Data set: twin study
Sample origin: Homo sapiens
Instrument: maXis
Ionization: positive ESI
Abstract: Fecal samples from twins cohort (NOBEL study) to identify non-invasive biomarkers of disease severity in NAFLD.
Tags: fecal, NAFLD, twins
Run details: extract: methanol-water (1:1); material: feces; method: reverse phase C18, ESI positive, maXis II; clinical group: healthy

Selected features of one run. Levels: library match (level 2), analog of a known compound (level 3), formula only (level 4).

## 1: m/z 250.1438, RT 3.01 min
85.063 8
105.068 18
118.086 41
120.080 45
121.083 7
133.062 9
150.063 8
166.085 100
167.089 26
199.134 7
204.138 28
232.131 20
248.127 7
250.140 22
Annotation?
Composition C14H20NO3+; not identified further. Likely class: Carboxylic acids and derivatives. Confidence 1.00.
Peaks: 250.140 C14H20NO3+ precursor; 232.131 C14H18NO2+ (loss of H2O); 204.138 C13H18NO+ (loss of CH2O2); 166.085 C9H12NO2+ (loss of C5H8O); 120.080 C8H10N+ (loss of C6H10O3); 118.086 C5H12NO2+ (loss of C9H8O)

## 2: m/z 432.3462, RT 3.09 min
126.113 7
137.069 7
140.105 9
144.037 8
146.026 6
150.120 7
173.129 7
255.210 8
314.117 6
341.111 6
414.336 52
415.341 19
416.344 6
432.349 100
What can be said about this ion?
Composition C27H46NO3+; not identified further. Confidence 0.97.
Peaks: 432.349 C27H46NO3+ precursor; 414.336 C27H44NO2+ (loss of H2O); 255.210 C19H27+ (loss of C8H19NO3)

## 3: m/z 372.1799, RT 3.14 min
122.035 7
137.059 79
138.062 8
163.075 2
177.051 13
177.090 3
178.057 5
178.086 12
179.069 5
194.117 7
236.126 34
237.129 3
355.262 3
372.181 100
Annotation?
Composition C21H26NO5+; not identified further. Confidence 0.92.
Peaks: 372.181 C21H26NO5+ precursor; 236.126 C13H18NO3+ (loss of C8H8O2); 194.117 C11H16NO2+ (loss of C10H10O3); 179.069 C10H11O3+ (loss of C11H15NO2); 178.086 C10H12NO2+ (loss of C11H14O3); 137.059 C8H9O2+

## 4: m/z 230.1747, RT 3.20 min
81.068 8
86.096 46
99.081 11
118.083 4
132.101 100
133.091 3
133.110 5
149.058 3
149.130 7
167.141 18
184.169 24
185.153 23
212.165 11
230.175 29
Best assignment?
Ion C12H24NO3+, likely [M+H]+ of C12H23NO3; structure open. Likely class: Carboxylic acids and derivatives. Confidence 0.94.
Peaks: 230.175 C12H24NO3+ precursor; 212.165 C12H22NO2+ (loss of H2O); 185.153 C11H21O2+ (loss of CH3NO); 184.169 C11H22NO+ (loss of CH2O2); 167.141 C11H19O+ (loss of CH5NO2); 132.101 C6H14NO2+ (loss of C6H10O); 86.096 C5H12N+ (loss of C7H12O3)

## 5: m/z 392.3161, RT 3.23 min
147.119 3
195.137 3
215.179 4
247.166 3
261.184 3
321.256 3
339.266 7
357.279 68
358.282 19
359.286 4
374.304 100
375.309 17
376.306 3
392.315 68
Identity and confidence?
Ion C24H42NO3+, likely [M+H]+ of C24H41NO3; structure open. Likely class: Steroids and steroid derivatives. Confidence 0.98.
Peaks: 392.315 C24H42NO3+ precursor; 374.304 C24H40NO2+ (loss of H2O); 357.279 C24H37O2+ (loss of H2O + NH3); 339.266 C24H35O+ (loss of 2 H2O + NH3)
Structure candidates for C24H41NO3 [M+H]+, most likely first: CC(CCC(=O)O)C1CCC2C3CCC4CC(N)CCC4(C)C3CC(O)C12C, p=0.06; CC(CCC(=O)O)C1CCC2C3C(O)CC4CC(N)CCC4(C)C3CCC12C, p=0.05; not listed, p=0.89

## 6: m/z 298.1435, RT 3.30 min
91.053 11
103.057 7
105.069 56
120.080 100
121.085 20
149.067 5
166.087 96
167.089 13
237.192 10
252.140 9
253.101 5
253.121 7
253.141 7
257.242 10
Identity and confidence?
Ion C18H20NO3+, likely [M+H]+ of C18H19NO3; structure open. Likely class: Carboxylic acids and derivatives. Confidence 0.93.
Peaks: 253.121 C17H17O2+ (loss of CH3NO); 166.087 C9H12NO2+ (loss of C9H8O); 120.080 C8H10N+ (loss of C10H10O3); 105.069 C8H9+ (loss of C10H11NO3); 91.053 C7H7+

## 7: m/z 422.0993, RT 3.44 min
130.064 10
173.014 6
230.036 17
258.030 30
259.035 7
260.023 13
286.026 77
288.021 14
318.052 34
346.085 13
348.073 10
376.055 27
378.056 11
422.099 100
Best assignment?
[M+H]+ of C20H20ClNO7: O-Des[2-aminoethyl]-O-carboxymethyl dehydroamlodipine, CCOC(=O)c1c(COCC(=O)O)nc(C)c(C(=O)OC)c1-c1ccccc1Cl. Likely class: Benzene and substituted derivatives. Confidence 0.94.
Peaks: 422.099 C20H21ClNO7+ precursor; 376.055 C18H15ClNO6+ (loss of C2H6O); 348.073 C18H17ClO5+•; 318.052 C16H13ClNO4+ (loss of C4H8O3); 286.026 C15H9ClNO3+ (loss of C5H12O4); 258.030 C14H9ClNO2+ (loss of C6H12O5); 230.036 C13H9ClNO+ (loss of C7H12O6); 173.014 C11H6Cl+; 130.064 C9H8N+
Structure candidates for C20H20ClNO7 [M+H]+, most likely first: O-Des[2-aminoethyl]-O-carboxymethyl dehydroamlodipine, CCOC(=O)c1c(COCC(=O)O)nc(C)c(C(=O)OC)c1-c1ccccc1Cl, p=0.94; not listed, p=0.06

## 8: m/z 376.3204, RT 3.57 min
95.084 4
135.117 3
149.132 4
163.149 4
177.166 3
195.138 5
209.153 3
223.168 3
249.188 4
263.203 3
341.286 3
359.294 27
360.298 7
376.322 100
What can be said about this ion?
Composition C24H42NO2+; not identified further. Likely class: Steroids and steroid derivatives. Confidence 1.00.
Peaks: 376.322 C24H42NO2+ precursor; 359.294 C24H39O2+ (loss of NH3); 223.168 C14H23O2+ (loss of C10H19N); 209.153 C13H21O2+ (loss of C11H21N); 195.138 C12H19O2+ (loss of C12H23N); 163.149 C12H19+; 149.132 C11H17+; 135.117 C10H15+; 95.084 C7H11+

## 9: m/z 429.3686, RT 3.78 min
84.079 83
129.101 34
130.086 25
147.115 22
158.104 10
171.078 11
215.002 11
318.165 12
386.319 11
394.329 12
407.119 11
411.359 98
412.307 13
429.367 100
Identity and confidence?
Composition C24H49N2O4+; not identified further. Confidence 0.98.
Peaks: 429.367 C24H49N2O4+ precursor; 411.359 C24H47N2O3+ (loss of H2O); 394.329 C24H44NO3+ (loss of H2O + NH3); 147.115 C11H15+; 130.086 C6H12NO2+; 129.101 C6H13N2O+

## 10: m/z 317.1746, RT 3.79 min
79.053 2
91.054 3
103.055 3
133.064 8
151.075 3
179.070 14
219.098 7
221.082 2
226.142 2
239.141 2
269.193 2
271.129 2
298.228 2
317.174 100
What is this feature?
Composition C19H25O4+; not identified further. Confidence 0.92.
Peaks: 317.174 C19H25O4+ precursor; 239.141 C17H19O+ (loss of C2H6O3); 179.070 C10H11O3+ (loss of C9H14O); 151.075 C9H11O2+ (loss of C10H14O2); 133.064 C9H9O+ (loss of C10H16O3); 103.055 C8H7+; 91.054 C7H7+; 79.053 C6H7+

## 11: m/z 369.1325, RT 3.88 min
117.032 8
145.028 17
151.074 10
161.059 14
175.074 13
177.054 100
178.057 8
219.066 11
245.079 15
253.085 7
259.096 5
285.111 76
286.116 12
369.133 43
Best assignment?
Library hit: curcumin; C21H20O6; [M+H]+; C(C(=O)C=Cc1ccc(O)c(OC)c1)C(=O)C=Cc1ccc(O)c(OC)c1. The isomer COc1cc(C=CC(=O)C=C(O)C=Cc2ccc(O)c(OC)c2)ccc1O fits about as well. Belongs to Phenylpropanoids and polyketides > Diarylheptanoids.
Peaks: 369.133 C21H21O6+ precursor; 285.111 C17H17O4+ (loss of C4H4O2); 259.096 C15H15O4+ (loss of C6H6O2); 253.085 C16H13O3+ (loss of C5H8O3); 245.079 C14H13O4+ (loss of C7H8O2); 219.066 C12H11O4+ (loss of C9H10O2); 177.054 C10H9O3+ (loss of C11H12O3); 175.074 C11H11O2+ (loss of C10H10O4); 161.059 C10H9O2+; 151.074 C9H11O2+; 145.028 C9H5O2+

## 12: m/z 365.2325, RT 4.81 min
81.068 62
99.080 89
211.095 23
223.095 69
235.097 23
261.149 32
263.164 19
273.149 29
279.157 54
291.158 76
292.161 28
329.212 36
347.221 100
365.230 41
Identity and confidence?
Composition C21H33O5+; not identified further. Confidence 1.00.
Peaks: 365.230 C21H33O5+ precursor; 347.221 C21H31O4+ (loss of H2O); 291.158 C17H23O4+ (loss of C4H10O); 279.157 C16H23O4+ (loss of C5H10O); 263.164 C16H23O3+ (loss of C5H10O2); 261.149 C16H21O3+ (loss of C5H12O2); 235.097 C13H15O4+ (loss of C8H18O); 223.095 C12H15O4+ (loss of C9H18O); 211.095 C11H15O4+ (loss of C10H18O); 99.080 C6H11O+

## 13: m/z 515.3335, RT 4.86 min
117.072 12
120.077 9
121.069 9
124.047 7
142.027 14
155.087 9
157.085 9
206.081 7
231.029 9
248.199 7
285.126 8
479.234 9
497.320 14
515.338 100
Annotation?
No confident match or formula.

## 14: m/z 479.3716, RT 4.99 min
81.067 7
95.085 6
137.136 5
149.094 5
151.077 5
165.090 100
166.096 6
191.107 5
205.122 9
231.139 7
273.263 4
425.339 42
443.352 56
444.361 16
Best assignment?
Ion C29H51O5+, likely [M+H]+ of C29H50O5; structure open. Likely class: Prenol lipids. Confidence 0.95.
Peaks: 444.361 C29H48O3+•; 443.352 C29H47O3+ (loss of 2 H2O); 425.339 C29H45O2+ (loss of 3 H2O); 231.139 C15H19O2+; 205.122 C13H17O2+; 165.090 C10H13O2+; 95.085 C7H11+
Structure candidates for C29H50O5 [M+H]+, most likely first: Cc1c(C)c2c(c(C)c1O)CCC(C)(CCCC(C)CCCC(C)(O)CCC(O)C(C)(C)O)O2, p=0.29; Cc1c(C)c2c(c(C)c1O)CCC(C)(CCCC(CO)CCCC(CO)CCCC(C)CO)O2, p=0.07; CCC(O)C(O)CCC(C)(O)CCCC(C)CCCC1(C)CCc2c(C)c(O)c(C)c(C)c2O1, p=0.06; not listed, p=0.58

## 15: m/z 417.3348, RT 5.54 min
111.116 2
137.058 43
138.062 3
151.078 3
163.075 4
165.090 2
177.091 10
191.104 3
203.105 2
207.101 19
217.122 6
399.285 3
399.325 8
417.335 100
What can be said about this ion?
Composition C27H45O3+; not identified further. Confidence 0.99.
Peaks: 417.335 C27H45O3+ precursor; 399.325 C27H43O2+ (loss of H2O); 217.122 C14H17O2+; 207.101 C12H15O3+; 203.105 C13H15O2+; 177.091 C11H13O2+; 165.090 C10H13O2+; 163.075 C10H11O2+; 137.058 C8H9O2+; 111.116 C8H15+

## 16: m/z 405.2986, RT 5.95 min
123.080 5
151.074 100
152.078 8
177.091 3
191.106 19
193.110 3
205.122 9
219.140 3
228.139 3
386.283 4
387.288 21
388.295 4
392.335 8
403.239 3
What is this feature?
Composition C25H41O4+; not identified further. Confidence 1.00.
Peaks: 387.288 C25H39O3+ (loss of H2O); 205.122 C13H17O2+; 191.106 C12H15O2+; 151.074 C9H11O2+; 123.080 C8H11O+

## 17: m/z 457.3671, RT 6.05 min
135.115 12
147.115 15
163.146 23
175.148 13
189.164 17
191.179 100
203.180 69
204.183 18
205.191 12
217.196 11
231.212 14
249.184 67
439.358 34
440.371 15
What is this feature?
Composition C30H49O3+; not identified further. Likely class: Prenol lipids. Confidence 1.00.
Peaks: 439.358 C30H47O2+ (loss of H2O); 249.184 C16H25O2+; 217.196 C16H25+; 203.180 C15H23+; 191.179 C14H23+; 189.164 C14H21+; 175.148 C13H19+; 147.115 C11H15+; 135.115 C10H15+

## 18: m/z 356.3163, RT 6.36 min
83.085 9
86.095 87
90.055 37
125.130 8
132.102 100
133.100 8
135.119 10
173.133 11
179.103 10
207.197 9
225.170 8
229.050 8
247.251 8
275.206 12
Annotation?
Ion C21H42NO3+, likely [M+H]+ of C21H41NO3; structure open. Likely class: Carboxylic acids and derivatives. Confidence 0.94.
Peaks: 133.100 C10H13+; 132.102 C6H14NO2+; 90.055 C3H8NO2+; 86.095 C5H12N+; 83.085 C6H11+

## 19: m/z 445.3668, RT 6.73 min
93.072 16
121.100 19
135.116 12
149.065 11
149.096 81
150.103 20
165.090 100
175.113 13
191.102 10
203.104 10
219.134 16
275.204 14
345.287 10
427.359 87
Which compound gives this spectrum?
Composition C29H49O3+; not identified further. Confidence 0.98.
Peaks: 165.090 C10H13O2+; 150.103 C10H14O+•; 149.096 C10H13O+; 135.116 C10H15+; 121.100 C9H13+

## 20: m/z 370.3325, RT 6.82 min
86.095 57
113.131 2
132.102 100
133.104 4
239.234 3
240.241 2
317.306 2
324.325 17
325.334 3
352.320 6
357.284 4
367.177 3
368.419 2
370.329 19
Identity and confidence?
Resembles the [M+H]+ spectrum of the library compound (CCCCCCCCCCCC(=O)NC(CC(C)C)C(=O)O, m/z 314.2690); the precursor differs by +C4H8. Likely C22H43NO3, observed as [M+H]+. Most simply C4H8 more (longer chain), position undetermined. The scaffold is a hypothesis.
Peaks: 370.329 C22H44NO3+ precursor; 324.325 C21H42NO+ (loss of CH2O2); 132.102 C6H14NO2+; 113.131 C8H17+; 86.095 C5H12N+

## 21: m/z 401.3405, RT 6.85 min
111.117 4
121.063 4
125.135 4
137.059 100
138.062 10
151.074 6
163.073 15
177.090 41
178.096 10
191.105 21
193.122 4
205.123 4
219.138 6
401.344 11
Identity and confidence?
Composition C27H45O2+; not identified further. Likely class: Prenol lipids. Confidence 0.99.
Peaks: 401.344 C27H45O2+ precursor; 219.138 C14H19O2+ (loss of C13H26); 191.105 C12H15O2+; 177.090 C11H13O2+; 151.074 C9H11O2+; 137.059 C8H9O2+; 121.063 C8H9O+
Structure candidates for C27H44O2 [M+H]+, most likely first: CC(=CCCC1(C)CCc2cc(O)cc(C)c2O1)CCCC(C)CCCC(C)C, p=0.30; not listed, p=0.70

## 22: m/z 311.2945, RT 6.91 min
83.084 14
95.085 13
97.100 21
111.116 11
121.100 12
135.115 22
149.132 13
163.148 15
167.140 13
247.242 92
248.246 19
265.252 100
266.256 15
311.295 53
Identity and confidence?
Composition C20H39O2+; not identified further. Likely class: Fatty Acyls. Confidence 1.00.
Peaks: 311.295 C20H39O2+ precursor; 265.252 C18H33O+ (loss of C2H6O); 247.242 C18H31+ (loss of C2H8O2); 163.148 C12H19+ (loss of C8H20O2); 149.132 C11H17+ (loss of C9H22O2); 135.115 C10H15+ (loss of C10H24O2); 121.100 C9H13+ (loss of C11H26O2); 111.116 C8H15+; 97.100 C7H13+; 95.085 C7H11+

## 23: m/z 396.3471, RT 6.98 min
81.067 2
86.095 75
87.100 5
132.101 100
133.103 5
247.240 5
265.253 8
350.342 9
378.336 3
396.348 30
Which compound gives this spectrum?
Lipid FA 18:1 amide of leucine (C24H45NO3, [M+H]+), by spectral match. The chain is known only by its carbons and double bonds. (N-acyl amide).
Peaks: 396.348 C24H46NO3+ precursor; 350.342 C23H44NO+ (loss of CH2O2); 265.253 C18H33O+ (loss of C6H13NO2); 247.240 C18H31+ (loss of C6H15NO3); 132.101 C6H14NO2+; 86.095 C5H12N+

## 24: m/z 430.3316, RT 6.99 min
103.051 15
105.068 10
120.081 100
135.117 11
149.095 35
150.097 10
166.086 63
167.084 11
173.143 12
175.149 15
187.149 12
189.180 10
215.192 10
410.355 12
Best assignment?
Composition C27H44NO3+; not identified further. Confidence 0.98.
Peaks: 187.149 C14H19+; 175.149 C13H19+; 167.084 C13H11+; 166.086 C9H12NO2+; 149.095 C10H13O+; 135.117 C10H15+; 120.081 C8H10N+

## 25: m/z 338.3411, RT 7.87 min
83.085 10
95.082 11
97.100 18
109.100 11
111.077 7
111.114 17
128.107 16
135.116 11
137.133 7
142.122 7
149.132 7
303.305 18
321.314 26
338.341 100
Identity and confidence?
Ion C22H44NO+, likely [M+H]+ of C22H43NO; structure open. Likely class: Fatty Acyls. Confidence 0.95.
Peaks: 338.341 C22H44NO+ precursor; 321.314 C22H41O+ (loss of NH3); 303.305 C22H39+ (loss of H2O + NH3); 149.132 C11H17+ (loss of C11H27NO); 142.122 C8H16NO+ (loss of C14H28); 135.116 C10H15+; 128.107 C7H14NO+; 109.100 C8H13+; 83.085 C6H11+

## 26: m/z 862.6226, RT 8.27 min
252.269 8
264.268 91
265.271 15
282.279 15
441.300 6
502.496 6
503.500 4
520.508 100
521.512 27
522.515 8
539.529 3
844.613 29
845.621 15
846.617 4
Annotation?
[M+H]+ of Hex2Cer 18:1;O2/16:0, C46H87NO13; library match, given at the level the spectrum supports. Double-bond positions are not determined. Class: dihexosylceramide.
Peaks: 845.621 C46H87NO12+•; 844.613 C46H86NO12+ (loss of H2O); 520.508 C34H66NO2+; 502.496 C34H64NO+; 282.279 C18H36NO+; 264.268 C18H34N+; 252.269 C17H34N+

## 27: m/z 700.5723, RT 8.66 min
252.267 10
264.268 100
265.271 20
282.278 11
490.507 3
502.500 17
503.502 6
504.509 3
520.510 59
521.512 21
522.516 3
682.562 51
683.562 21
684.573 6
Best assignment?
HexCer 18:1;O2/16:0, C40H77NO8, [M+H]+; hexosylceramide by its class-specific fragments.
Peaks: 682.562 C40H76NO7+ (loss of H2O); 520.510 C34H66NO2+ (loss of C6H12O6); 502.500 C34H64NO+ (loss of C6H14O7); 282.278 C18H36NO+; 264.268 C18H34N+; 252.267 C17H34N+

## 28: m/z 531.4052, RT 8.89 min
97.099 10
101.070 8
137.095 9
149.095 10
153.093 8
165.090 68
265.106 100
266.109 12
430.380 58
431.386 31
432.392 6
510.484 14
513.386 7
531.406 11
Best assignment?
C33H54O5, [M+H]+: vitamin e succinate or an isomer (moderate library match). Cc1c(C)c2c(c(C)c1OC(=O)CCC(=O)O)CCC(C)(CCCC(C)CCCC(C)CCCC(C)C)O2 The spectrum does not place double bonds or branches. Class: Lipids and lipid-like molecules > Prenol lipids.
Peaks: 531.406 C33H55O5+ precursor; 431.386 C29H51O2+ (loss of C4H4O3); 430.380 C29H50O2+•; 265.106 C14H17O5+; 165.090 C10H13O2+; 149.095 C10H13O+; 137.095 C9H13O+

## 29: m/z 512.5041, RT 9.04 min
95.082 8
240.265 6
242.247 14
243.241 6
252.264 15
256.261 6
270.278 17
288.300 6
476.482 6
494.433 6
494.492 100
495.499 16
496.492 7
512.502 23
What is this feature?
Ion C32H66NO3+, likely [M+H]+ of C32H65NO3; structure open. Likely class: Sphingolipids. Confidence 0.94.
Peaks: 512.502 C32H66NO3+ precursor; 494.492 C32H64NO2+ (loss of H2O); 476.482 C32H62NO+ (loss of 2 H2O); 270.278 C17H36NO+; 256.261 C16H34NO+; 242.247 C15H32NO+

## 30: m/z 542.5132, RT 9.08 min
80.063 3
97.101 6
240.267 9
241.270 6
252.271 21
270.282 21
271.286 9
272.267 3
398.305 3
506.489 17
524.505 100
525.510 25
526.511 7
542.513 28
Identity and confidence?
Ion C33H68NO4+, likely [M+H]+ of C33H67NO4; structure open. Likely class: Sphingolipids. Confidence 0.96.
Peaks: 542.513 C33H68NO4+ precursor; 524.505 C33H66NO3+ (loss of H2O); 506.489 C33H64NO2+ (loss of 2 H2O); 240.267 C16H34N+; 97.101 C7H13+

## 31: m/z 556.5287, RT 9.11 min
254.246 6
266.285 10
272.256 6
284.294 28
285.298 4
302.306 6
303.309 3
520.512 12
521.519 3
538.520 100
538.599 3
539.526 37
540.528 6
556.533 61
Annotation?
[M+H]+ of C34H69NO4. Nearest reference: Cer 34:0;O3; the fit is partial. (ceramide).
Peaks: 556.533 C34H70NO4+ precursor; 538.520 C34H68NO3+ (loss of H2O); 302.306 C18H40NO2+; 284.294 C18H38NO+; 272.256 C16H34NO2+; 266.285 C18H36N+; 254.246 C16H32NO+
